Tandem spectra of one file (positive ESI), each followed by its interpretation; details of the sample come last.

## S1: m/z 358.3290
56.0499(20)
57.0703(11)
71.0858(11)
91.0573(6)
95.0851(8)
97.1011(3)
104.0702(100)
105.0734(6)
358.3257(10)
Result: Fragments: 104.0702 C4H10NO2+, 95.0851 C7H11+, 71.0858 C5H11+, 57.0703 C4H9+, 56.0499 C3H6N+. The ion is C21H44NO3+. Estimated probability 0.97. Retention time: 15.4 min.

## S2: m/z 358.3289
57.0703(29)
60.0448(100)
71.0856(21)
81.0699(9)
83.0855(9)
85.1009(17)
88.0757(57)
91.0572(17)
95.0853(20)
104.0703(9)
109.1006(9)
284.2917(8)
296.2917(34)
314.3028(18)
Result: Peaks explained: 88.0757 C4H10NO+, 60.0448 C2H6NO+. The ion is C21H44NO3+. Estimated probability 0.99. Retention time: 15.1 min.

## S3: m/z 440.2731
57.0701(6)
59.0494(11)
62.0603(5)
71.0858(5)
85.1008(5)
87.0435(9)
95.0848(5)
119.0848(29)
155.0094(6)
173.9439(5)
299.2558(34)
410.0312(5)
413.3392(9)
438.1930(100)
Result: Peaks explained: 299.2558 C18H35O3+, 119.0848 C9H11+, 87.0435 C4H7O2+, 59.0494 C3H7O+. [M+H]+ of LPE 15:0, C20H42NO7P (rule-based lipid annotation). Retention time: 15.1 min.

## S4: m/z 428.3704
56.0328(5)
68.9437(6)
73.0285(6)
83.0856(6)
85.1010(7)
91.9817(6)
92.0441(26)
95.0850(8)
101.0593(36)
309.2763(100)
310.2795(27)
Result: Main product ions: 309.2763 C20H37O2+, 101.0593 C5H9O2+. The ion is C25H50NO4+. Estimated probability 0.99. Retention time: 15.6 min.
Ranked candidates for C25H50NO4 [M]+: CCCCCCCCC=CCCCCCCCC(=O)OCC[N+](C)(CCO)CCO 24%; CCCCCCCCCCCCCCCC(CC(=O)OCC[N+](C)(C)C)OC(C)=O (in silico) 5%; something else 71%

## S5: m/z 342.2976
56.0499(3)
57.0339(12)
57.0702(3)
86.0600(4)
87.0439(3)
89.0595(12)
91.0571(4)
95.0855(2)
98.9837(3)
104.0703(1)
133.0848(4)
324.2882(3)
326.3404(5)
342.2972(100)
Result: Fragment formulas: 324.2882 C20H38NO2+, 86.0600 C4H8NO+, 57.0339 C3H5O+. The ion is C20H40NO3+. Estimated probability 0.95. Retention time: 15.7 min.

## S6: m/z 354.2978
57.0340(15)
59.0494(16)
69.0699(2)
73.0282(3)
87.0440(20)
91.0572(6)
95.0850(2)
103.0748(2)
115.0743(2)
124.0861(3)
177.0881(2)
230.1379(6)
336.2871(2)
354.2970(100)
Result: Main product ions: 87.0440 C4H7O2+, 59.0494 C3H7O+, 57.0340 C3H5O+. The ion is C21H40NO3+. Estimated probability 0.98. Retention time: 15.4 min.

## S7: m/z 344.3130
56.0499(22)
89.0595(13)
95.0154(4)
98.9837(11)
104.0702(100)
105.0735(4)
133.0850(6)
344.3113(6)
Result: Fragments: 104.0702 C4H10NO2+, 56.0499 C3H6N+. The ion is C20H42NO3+. Estimated probability 0.98. Retention time: 15.1 min.

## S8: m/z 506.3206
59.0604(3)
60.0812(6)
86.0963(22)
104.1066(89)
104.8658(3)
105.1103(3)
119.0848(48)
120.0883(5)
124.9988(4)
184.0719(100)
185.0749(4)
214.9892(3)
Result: Main product ions: 184.0719 C5H15NO4P+, 104.1066 C5H14NO+. Lipid: LPC 17:2 (C25H48NO7P, [M+H]+). Retention time: 15.5 min.

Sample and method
Sample origin: Theonella swinhoei
Instrument: Q Exactive
Run details: strain: yellow chemotype
Title: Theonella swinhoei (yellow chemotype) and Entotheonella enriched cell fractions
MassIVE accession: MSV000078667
